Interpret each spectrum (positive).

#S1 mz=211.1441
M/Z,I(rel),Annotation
82.066,26,C5H8N+
84.081,100,C5H10N+
93.070,14,C7H9+
94.066,11,C6H8N+
130.086,26,C6H12NO2+ (loss of C5H7N)
133.101,55,C10H13+ (loss of CH6N2O2)
146.060,16,
147.117,16,
148.112,92,C10H14N+ (loss of CH5NO2)
151.112,24,C10H15O+ (loss of CH4N2O)
166.123,25,C10H16NO+ (loss of CH3NO)
192.102,17,
193.123,13,
211.145,74,C11H19N2O2+ precursor
Interpretation: Composition C11H19N2O2+; not identified further. It comes off at 136 s.
Structure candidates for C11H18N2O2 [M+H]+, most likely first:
NC(CCCCNC1=CC=CC1)C(=O)O (in silico): 11%
NC(CCCCN1C=CC=CC1)C(=O)O (in silico): 6%
other: 83%

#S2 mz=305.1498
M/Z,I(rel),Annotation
70.066,38,C4H8N+
72.082,15,C4H10N+
84.081,61,C5H10N+
86.097,20,C5H12N+
100.076,32,C5H10NO+
101.060,12,C5H9O2+
116.071,11,C5H10NO2+
159.068,14,C10H9NO+•
160.076,17,C10H10NO+
188.071,95,C11H10NO2+
259.180,24,
287.139,100,C16H19N2O3+ (loss of H2O)
288.141,11,
305.149,31,C16H21N2O4+ precursor
Interpretation: Level 4: C16H20N2O4 | [M+H]+. It comes off at 151 s.

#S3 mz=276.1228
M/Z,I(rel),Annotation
55.055,16,C4H7+
70.066,18,C4H8N+
83.050,9,C5H7O+
84.081,12,C5H10N+
86.097,4,C5H12N+
101.060,28,C5H9O2+
124.112,5,C8H14N+
176.071,81,C10H10NO2+
177.074,4,
227.139,7,
276.123,100,C15H18NO4+ precursor
Interpretation: Composition C15H18NO4+; not identified further. It comes off at 138 s.

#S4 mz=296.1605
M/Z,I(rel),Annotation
70.066,16,C4H8N+
72.081,16,C4H10N+
82.066,6,C5H8N+
84.081,51,C5H10N+
86.097,17,C5H12N+
107.050,6,C7H7O+
116.071,10,C5H10NO2+
120.081,7,C8H10N+
130.086,9,C6H12NO2+
134.097,20,C9H12N+
136.076,8,C8H10NO+
162.102,23,C9H12N3+
197.129,13,C10H17N2O2+ (loss of C4H5NO2)
296.161,100,C14H22N3O4+ precursor
Interpretation: Composition C14H22N3O4+; not identified further. It comes off at 137 s.
Structure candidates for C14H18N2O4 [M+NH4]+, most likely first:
tyrosyl-proline, NC(Cc1ccc(O)cc1)C(=O)N1CCCC1C(=O)O: 15%
prolyltyrosine, O=C(O)C(Cc1ccc(O)cc1)NC(=O)C1CCCN1: 5%
other: 80%

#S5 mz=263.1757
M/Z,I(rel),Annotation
55.055,3,C4H7+
70.066,12,C4H8N+
72.081,2,C4H10N+
83.050,2,C5H7O+
84.081,11,C5H10N+
86.097,4,C5H12N+
101.060,7,C5H9O2+
110.071,1,
116.071,10,C5H10NO2+
120.081,10,C8H10N+
163.087,3,C9H11N2O+
163.123,28,C10H15N2+
217.098,1,
263.175,100,C15H23N2O2+ precursor
Interpretation: Composition C15H23N2O2+; not identified further. It comes off at 144 s.
Structure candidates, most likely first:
CN1CCCC1c1ccc[n+](CCCCC(=O)O)c1 as [M]+ (in silico): 10%
5-hydroxy-1-(4-phenylpiperazin-1-yl)pentan-1-one, O=C(CCCCO)N1CCN(c2ccccc2)CC1 as [M+H]+: 5%
O=C(CCCCO)N1CCCCC1c1cccnc1 as [M+H]+ (in silico): 3%
other: 82%

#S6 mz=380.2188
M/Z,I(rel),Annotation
70.066,5,C4H8N+
74.061,7,C3H8NO+
84.081,11,C5H10N+
86.097,24,C5H12N+
101.071,16,C4H9N2O+
120.081,5,C8H10N+
142.123,7,C8H16NO+
143.118,5,C7H15N2O+
187.144,100,C9H19N2O2+
188.148,5,
215.139,14,C10H19N2O3+
Interpretation: Likely formula C19H29N3O5 ([M+H]+, ion C19H30N3O5+). Likely class: Polypeptides. It comes off at 169 s.
Structure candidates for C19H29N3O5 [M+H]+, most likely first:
Thr-Ile-Phe, CCC(C)C(NC(=O)C(N)C(C)O)C(=O)NC(Cc1ccccc1)C(=O)O: 44%
Thr-Leu-Phe, CC(C)CC(NC(=O)C(N)C(C)O)C(=O)NC(Cc1ccccc1)C(=O)O: 7%
other: 49%

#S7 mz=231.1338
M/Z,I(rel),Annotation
56.050,10,C3H6N+
60.082,25,C3H10N+
70.066,36,C4H8N+
72.081,34,C4H10N+
84.081,29,C5H10N+
85.029,75,C4H5O2+
86.097,17,C5H12N+
88.040,88,C3H6NO2+
144.102,14,C7H14NO2+ (loss of C3H5NO2)
162.113,27,C7H16NO3+ (loss of C3H3NO)
172.060,18,C7H10NO4+ (loss of C3H9N)
185.133,15,
213.127,10,
231.133,100,C10H19N2O4+ precursor
Interpretation: Composition C10H19N2O4+; not identified further. It comes off at 167 s.

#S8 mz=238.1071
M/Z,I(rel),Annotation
82.066,18,C5H8N+
84.081,33,C5H10N+
94.065,14,C6H8N+
120.081,20,C8H10N+
122.061,17,C7H8NO+
136.112,12,C9H14N+
146.096,21,C10H12N+ (loss of C2H4O4)
148.112,30,C10H14N+ (loss of C2H2O4)
164.107,100,C10H14NO+ (loss of C2H2O3)
175.123,12,
191.155,12,
192.102,32,C11H14NO2+ (loss of CH2O2)
210.113,14,C11H16NO3+ (loss of CO)
238.108,12,C12H16NO4+ precursor
Interpretation: Likely formula C12H15NO4 ([M+H]+, ion C12H16NO4+). It comes off at 140 s.

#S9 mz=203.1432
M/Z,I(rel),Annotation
84.081,4,
119.086,51,C9H11+ (loss of C5H8O)
138.055,5,
157.101,4,C12H13+ (loss of C2H6O)
159.117,100,C12H15+ (loss of C2H4O)
160.120,6,
185.132,6,C14H17+ (loss of H2O)
203.143,35,C14H19O+ precursor
Interpretation: Composition C14H19O+; not identified further. It comes off at 177 s.

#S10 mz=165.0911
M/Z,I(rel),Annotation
91.055,29,C7H7+ (loss of C3H6O2)
119.086,100,C9H11+ (loss of CH2O2)
120.081,7,
120.089,5,
137.096,25,C9H13O+ (loss of CO)
147.080,6,C10H11O+ (loss of H2O)
165.091,6,C10H13O2+ precursor
Interpretation: Composition C10H13O2+; not identified further. It comes off at 163 s.

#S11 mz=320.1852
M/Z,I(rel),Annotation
55.055,7,C4H7+
70.066,20,C4H8N+
72.081,9,C4H10N+
84.081,35,C5H10N+
86.097,16,C5H12N+
100.076,7,C5H10NO+
101.060,10,C5H9O2+
110.071,6,
116.071,5,C5H10NO2+
120.081,7,C8H10N+
130.087,6,C6H12NO2+
160.097,6,C7H14NO3+
220.133,29,C13H18NO2+
320.186,100,C18H26NO4+ precursor
Interpretation: Composition C18H26NO4+; not identified further. It comes off at 153 s.

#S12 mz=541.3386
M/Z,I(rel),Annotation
84.081,7,C5H10N+
98.097,7,C6H12N+
112.112,33,C7H14N+
129.139,28,C7H17N2+
151.075,9,C9H11O2+
155.118,8,C8H15N2O+
191.070,100,C11H11O3+
206.118,6,C12H16NO2+
247.144,6,C14H19N2O2+
248.128,19,C14H18NO3+
319.202,6,C18H27N2O3+
362.243,7,C20H32N3O3+
377.255,12,C20H33N4O3+
541.338,52,C30H45N4O5+ precursor
Interpretation: Likely formula C30H44N4O5 ([M+H]+, ion C30H45N4O5+). It comes off at 154 s.

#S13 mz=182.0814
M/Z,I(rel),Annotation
84.081,43,C5H10N+ (loss of C4H2O3)
95.050,21,C6H7O+ (loss of C3H5NO2)
119.050,18,C8H7O+ (loss of CH5NO2)
121.065,18,C8H9O+ (loss of CH3NO2)
122.060,16,C7H8NO+ (loss of C2H4O2)
123.044,34,C7H7O2+ (loss of C2H5NO)
135.081,19,
136.076,97,C8H10NO+ (loss of CH2O2)
153.066,31,
164.070,30,C9H10NO2+ (loss of H2O)
164.107,16,
165.054,17,C9H9O3+ (loss of NH3)
176.981,16,
182.081,100,C9H12NO3+ precursor
Interpretation: Likely formula C9H11NO3 ([M+H]+, ion C9H12NO3+). It comes off at 135 s.
Structure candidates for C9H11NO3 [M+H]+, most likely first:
Tyrosine, NC(Cc1ccc(O)cc1)C(=O)O: 48%
other: 52%

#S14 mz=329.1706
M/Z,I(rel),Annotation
70.066,8,C4H8N+
84.081,14,C5H10N+
86.097,31,C5H12N+
126.055,6,C6H8NO2+
140.070,8,C7H10NO2+
152.071,85,C8H10NO2+
152.107,6,C9H14NO+
154.086,7,C8H12NO2+
170.081,100,C8H12NO3+
180.066,11,C9H10NO3+
197.092,13,C9H13N2O3+
229.097,9,C13H13N2O2+
265.155,10,C14H21N2O3+ (loss of CH2O2 + H2O)
283.167,11,
Interpretation: Likely formula C15H24N2O6 ([M+H]+, ion C15H25N2O6+). It comes off at 175 s.

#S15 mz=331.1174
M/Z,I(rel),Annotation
70.066,5,
84.081,8,
86.097,4,
123.044,20,C7H7O2+
149.060,100,C9H9O2+
150.063,5,
161.060,5,C10H9O2+
165.055,10,C9H9O3+
295.096,13,C18H15O4+ (loss of 2 H2O)
313.108,17,C18H17O5+ (loss of H2O)
331.119,5,C18H19O6+ precursor
Interpretation: Likely formula C18H18O6 ([M+H]+, ion C18H19O6+). Likely class: Furanoid lignans. It comes off at 178 s.
Structure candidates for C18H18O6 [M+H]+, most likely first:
3,4-bis[(3,4-dihydroxyphenyl)methyl]oxolan-2-one, O=C1OCC(Cc2ccc(O)c(O)c2)C1Cc1ccc(O)c(O)c1: 13%
O=C1OCC(Cc2cc(O)cc(O)c2)C1Cc1cc(O)cc(O)c1 (in silico): 6%
other: 81%

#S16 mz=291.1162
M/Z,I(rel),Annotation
69.071,6,C5H9+
84.081,13,C5H10N+
130.065,30,C9H8N+
144.081,71,C10H10N+
146.060,22,C9H8NO+
150.055,38,C8H8NO2+
156.081,33,C11H10N+
158.096,6,C11H12N+
170.096,100,C12H12N+
182.097,13,C13H12N+
188.071,39,C11H10NO2+
218.100,16,C13H16NS+ (loss of C2H3NO2)
243.113,60,C14H15N2O2+ (loss of CH4S)
291.116,8,C15H19N2O2S+ precursor
Interpretation: Likely formula C15H18N2O2S ([M+H]+, ion C15H19N2O2S+). It comes off at 176 s.
Structure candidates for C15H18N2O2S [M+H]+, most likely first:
CSCCC1NC(C(=O)O)Cc2c1[nH]c1ccccc21 (in silico): 19%
other: 81%

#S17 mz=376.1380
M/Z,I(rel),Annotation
70.066,53,C4H8N+
72.082,29,C4H10N+
84.081,100,C5H10N+
86.097,61,C5H12N+
116.071,22,C5H10NO2+
120.081,27,C8H10N+
128.071,18,C6H10NO2+
129.102,19,
130.086,27,C6H12NO2+
295.096,58,C18H15O4+ (loss of CH7NO3)
312.123,24,C18H18NO4+ (loss of CH2O2 + H2O)
313.108,25,C18H17O5+ (loss of CH5NO2)
330.135,39,C18H20NO5+ (loss of CH2O2)
359.112,26,C19H19O7+ (loss of NH3)
Interpretation: Composition C19H22NO7+; not identified further. It comes off at 143 s.

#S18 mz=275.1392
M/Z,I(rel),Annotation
55.055,5,C4H7+
70.066,4,C4H8N+
84.081,49,C5H10N+
86.097,4,C5H12N+
101.060,14,C5H9O2+
112.076,100,C6H10NO+
130.066,8,C9H8N+
130.086,72,C6H12NO2+
140.071,92,C7H10NO2+
175.086,5,C10H11N2O+
239.118,5,C15H15N2O+ (loss of 2 H2O)
257.128,46,C15H17N2O2+ (loss of H2O)
275.139,23,C15H19N2O3+ precursor
Interpretation: Likely formula C15H18N2O3 ([M+H]+, ion C15H19N2O3+). It comes off at 147 s.
Structure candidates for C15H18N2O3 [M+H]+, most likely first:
O=C(O)CCCCNCC(=O)c1c[nH]c2ccccc12 (in silico): 10%
other: 90%

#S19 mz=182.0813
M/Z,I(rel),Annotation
84.081,7,C5H10N+ (loss of C4H2O3)
91.055,7,C7H7+ (loss of C2H5NO3)
93.070,6,C7H9+ (loss of C2H3NO3)
118.065,11,C8H8N+ (loss of CH2O2 + H2O)
119.049,11,C8H7O+ (loss of CH5NO2)
121.102,11,
123.044,19,C7H7O2+ (loss of C2H5NO)
136.076,100,C8H10NO+ (loss of CH2O2)
139.039,5,C7H7O3+ (loss of C2H5N)
147.044,6,C9H7O2+ (loss of H2O + NH3)
164.071,80,C9H10NO2+ (loss of H2O)
165.054,14,C9H9O3+ (loss of NH3)
176.980,8,
182.082,9,C9H12NO3+ precursor
Interpretation: Composition C9H12NO3+; not identified further. It comes off at 172 s.

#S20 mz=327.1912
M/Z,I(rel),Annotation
70.066,29,C4H8N+
72.081,6,C4H10N+
84.081,23,C5H10N+
86.097,11,C5H12N+
101.060,12,C5H9O2+
110.060,10,C6H8NO+
116.071,6,C5H10NO2+
164.107,13,C10H14NO+
192.102,12,C11H14NO2+
210.113,58,C11H16NO3+
227.084,9,
229.155,7,C11H21N2O3+ (loss of C5H6O2)
309.181,13,C16H25N2O4+ (loss of H2O)
327.191,100,C16H27N2O5+ precursor
Interpretation: Ion formula probably C16H27N2O5+. It comes off at 136 s.

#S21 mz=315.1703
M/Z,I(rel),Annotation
70.066,9,C4H8N+
84.081,90,C5H10N+
86.097,24,C5H12N+
130.086,18,C6H12NO2+
157.134,5,C8H17N2O+
158.096,12,C11H12N+
168.081,14,C12H10N+
186.091,39,C12H12NO+
224.143,32,C16H18N+ (loss of C2H5NO3)
234.127,9,C17H16N+ (loss of CH7NO3)
251.154,10,C17H19N2+ (loss of CH2O2 + H2O)
252.138,52,C17H18NO+ (loss of CH5NO2)
270.149,21,C17H20NO2+ (loss of CH3NO)
315.170,100,C18H23N2O3+ precursor
Interpretation: Composition C18H23N2O3+; not identified further. It comes off at 162 s.

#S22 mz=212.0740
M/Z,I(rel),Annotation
70.066,14,C4H8N+
84.081,12,C5H10N+
86.097,5,
94.066,17,C6H8N+
108.081,6,C7H10N+
120.081,42,C8H10N+ (loss of C2H4O2S)
134.096,17,C9H12N+ (loss of CH2O2S)
138.055,5,C7H8NO2+ (loss of C3H6S)
152.071,7,C8H10NO2+ (loss of C2H4S)
164.070,64,C9H10NO2+ (loss of CH4S)
166.068,28,C9H12NS+ (loss of CH2O2)
166.123,5,
178.086,20,C10H12NO2+ (loss of H2S)
212.074,100,C10H14NO2S+ precursor
Interpretation: Ion formula probably C10H14NO2S+. It comes off at 176 s.

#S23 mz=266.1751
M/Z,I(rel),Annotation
55.055,4,C4H7+
70.066,4,C4H8N+
84.081,11,C5H10N+
86.097,4,C5H12N+
101.060,6,C5H9O2+
120.081,3,C8H10N+
130.087,3,C6H12NO2+
166.123,18,C10H16NO+
187.075,6,
189.091,13,C12H13O2+ (loss of C3H11NO)
204.139,7,C13H18NO+ (loss of C2H6O2)
221.165,4,
224.128,8,C12H18NO3+ (loss of C3H6)
266.175,100,C15H24NO3+ precursor
Interpretation: Composition C15H24NO3+; not identified further. It comes off at 138 s.

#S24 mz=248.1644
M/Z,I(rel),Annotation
55.055,5,C4H7+
70.066,3,C4H8N+
72.081,4,C4H10N+
83.050,3,C5H7O+
84.081,11,C5H10N+
86.097,4,C5H12N+
101.060,10,C5H9O2+
120.081,2,C8H10N+
124.087,2,
129.103,2,
148.112,37,C10H14N+
149.106,2,
149.116,2,
248.165,100,C15H22NO2+ precursor
Interpretation: Composition C15H22NO2+; not identified further. It comes off at 144 s.

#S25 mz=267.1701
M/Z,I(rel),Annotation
70.066,16,C4H8N+
84.081,39,C5H10N+
86.097,16,C5H12N+
94.066,12,C6H8N+
108.081,23,C7H10N+
112.076,11,C6H10NO+
120.081,12,C8H10N+
136.076,12,C8H10NO+
166.123,14,C10H16NO+
168.066,31,C8H10NO3+ (loss of C6H13N)
178.122,27,C11H16NO+ (loss of C3H7NO2)
221.165,74,C13H21N2O+ (loss of CH2O2)
224.128,99,C12H18NO3+ (loss of C2H5N)
267.171,100,C14H23N2O3+ precursor
Interpretation: Ion formula probably C14H23N2O3+. It comes off at 136 s.

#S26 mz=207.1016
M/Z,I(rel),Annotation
91.055,23,C7H7+
105.070,22,C8H9+
117.070,16,C9H9+ (loss of C3H6O3)
119.086,70,C9H11+ (loss of C3H4O3)
125.060,25,
129.070,7,C10H9+ (loss of C2H6O3)
133.101,35,C10H13+ (loss of C2H2O3)
143.085,21,C11H11+ (loss of CH2O2 + H2O)
147.080,15,C10H11O+ (loss of C2H4O2)
161.096,100,C11H13O+ (loss of CH2O2)
163.112,18,C11H15O+ (loss of CO2)
179.107,25,C11H15O2+ (loss of CO)
189.091,21,C12H13O2+ (loss of H2O)
207.101,38,C12H15O3+ precursor
Interpretation: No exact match. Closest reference: 2-Methyl-3-methoxy-4-phenylbutyric acid, COC(Cc1ccccc1)C(C)C(=O)O ([M+H]+ 209.1172), shifted by -2.0157 (-H2). Formula C12H14O3, [M+H]+. The formula is firmer than the structure. It comes off at 163 s.

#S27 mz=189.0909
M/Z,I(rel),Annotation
91.055,15,C7H7+ (loss of C5H6O2)
105.070,9,C8H9+ (loss of C4H4O2)
117.070,11,C9H9+ (loss of C3H4O2)
119.086,6,C9H11+ (loss of C3H2O2)
128.062,5,
133.065,7,C9H9O+ (loss of C3H4O)
133.101,17,C10H13+ (loss of C2O2)
143.086,25,C11H11+ (loss of CH2O2)
145.101,5,C11H13+ (loss of CO2)
147.080,7,C10H11O+ (loss of C2H2O)
161.096,100,C11H13O+ (loss of CO)
162.055,13,
171.080,8,C12H11O+ (loss of H2O)
189.091,56,C12H13O2+ precursor
Interpretation: Composition C12H13O2+; not identified further. May be an in-source fragment of S26. It comes off at 163 s.

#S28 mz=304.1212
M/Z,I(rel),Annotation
70.066,35,C4H8N+
72.081,27,C4H10N+
84.081,56,C5H10N+
86.097,28,C5H12N+
93.070,38,C7H9+
120.081,22,C8H10N+
146.027,58,C5H8NO2S+
158.027,23,C6H8NO2S+
180.102,44,C10H14NO2+
199.078,22,C10H15O2S+
226.089,23,C11H16NO2S+ (loss of C2H6O3)
240.105,20,C12H18NO2S+ (loss of CH2O2 + H2O)
286.111,55,C13H20NO4S+ (loss of H2O)
304.121,100,C13H22NO5S+ precursor
Interpretation: Likely formula C13H21NO5S ([M+H]+, ion C13H22NO5S+). Likely class: Carboxylic acids and derivatives. It comes off at 170 s.

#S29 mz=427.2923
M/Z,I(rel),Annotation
56.050,6,C3H6N+
70.066,96,C4H8N+
72.081,35,C4H10N+
84.045,8,C4H6NO+
84.081,53,C5H10N+
86.097,44,C5H12N+
104.053,6,
110.071,9,C5H8N3+
116.071,19,C5H10NO2+
120.081,6,C8H10N+
129.102,7,C6H13N2O+
130.086,17,C6H12NO2+
185.165,12,C10H21N2O+
215.139,100,C10H19N2O3+
Interpretation: Likely formula C21H38N4O5 ([M+H]+, ion C21H39N4O5+). It comes off at 168 s.
Structure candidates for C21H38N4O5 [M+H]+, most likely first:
CC(C)CC(NC(=O)C(N)C(C)C)C(=O)N1CCCC1C(=O)NC(C(=O)O)C(C)C: 15%
CCC(C)C(NC(=O)C(N)C(C)C)C(=O)N1CCCC1C(=O)NC(C(=O)O)C(C)C (in silico): 7%
other: 78%

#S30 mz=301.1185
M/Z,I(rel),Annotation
70.066,30,C4H8N+
72.081,12,C4H10N+
84.081,52,C5H10N+
86.097,29,
116.071,8,C5H10NO2+
128.071,12,C6H10NO2+
142.123,38,
186.103,14,
208.099,22,C14H12N2+•
214.098,9,
237.103,20,C15H13N2O+ (loss of CH2O2 + H2O)
257.103,22,
283.108,100,C16H15N2O3+ (loss of H2O)
284.111,8,
Interpretation: Ion formula probably C16H17N2O4+. It comes off at 146 s.

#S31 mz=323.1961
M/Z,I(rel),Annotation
55.055,5,C4H7+
70.066,3,C4H8N+
83.050,3,C5H7O+
84.081,8,C5H10N+
86.097,6,C5H12N+
101.060,7,C5H9O2+
116.071,2,C5H10NO2+
123.092,2,C7H11N2+
130.086,2,C6H12NO2+
161.107,2,C10H13N2+
204.138,5,C13H18NO+
222.149,4,C13H20NO2+
223.144,20,C12H19N2O2+
323.196,100,C17H27N2O4+ precursor
Interpretation: Ion C17H27N2O4+; neutral C17H26N2O4, RDBE 6; structure open. It comes off at 168 s.

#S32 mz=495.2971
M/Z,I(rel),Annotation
84.081,20,C5H10N+
98.097,9,C6H12N+
100.076,23,C5H10NO+
112.112,28,C7H14N+
113.071,6,C5H9N2O+
129.139,9,C7H17N2+
155.118,21,C8H15N2O+
213.091,6,C14H13O2+
225.091,11,C15H13O2+
421.212,8,C25H29N2O4+ (loss of C3H10N2)
452.253,10,C26H34N3O4+ (loss of C2H5N)
466.270,24,C27H36N3O4+ (loss of CH3N)
478.270,8,C28H36N3O4+ (loss of NH3)
495.297,100,C28H39N4O4+ precursor
Interpretation: Likely formula C28H38N4O4 ([M+H]+, ion C28H39N4O4+). It comes off at 147 s.
Structure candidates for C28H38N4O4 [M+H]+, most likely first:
O=C1CC2NCCCNCCCCN(CCCN1)C(=O)CCc1ccc(O)c(c1)Oc1ccc2cc1 (in silico): 17%
O=C1CC2NCCCNCCCCN(CCCN1)C(=O)C(Cc1ccc(O)cc1)c1cc2ccc1O (in silico): 3%
other: 80%

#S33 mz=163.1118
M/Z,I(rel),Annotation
67.055,6,C5H7+ (loss of C6H8O)
79.055,21,C6H7+ (loss of C5H8O)
81.070,9,C6H9+ (loss of C5H6O)
91.055,7,C7H7+ (loss of C4H8O)
93.070,25,C7H9+ (loss of C4H6O)
107.086,22,C8H11+ (loss of C3H4O)
117.070,5,C9H9+ (loss of C2H6O)
119.086,35,C9H11+ (loss of C2H4O)
121.101,9,C9H13+ (loss of C2H2O)
131.049,4,
135.044,4,
135.117,41,C10H15+ (loss of CO)
145.101,17,C11H13+ (loss of H2O)
163.112,100,C11H15O+ precursor
Interpretation: Composition C11H15O+; not identified further. It comes off at 160 s.

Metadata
Organism or sample type: Rattus norvegicus
MS platform: Q Exactive
Run details: material: feces; extract: methanol-water methanol-water (1:1); strain: Sprague Dawley; treatment: control diet; method: C18 reverse phase, positive mode, Q Exactive; latitude and longitude as deposited: 42.06 N, 87.67 W; time: time point 1
Study: ONR Primary - Stool and Plasma
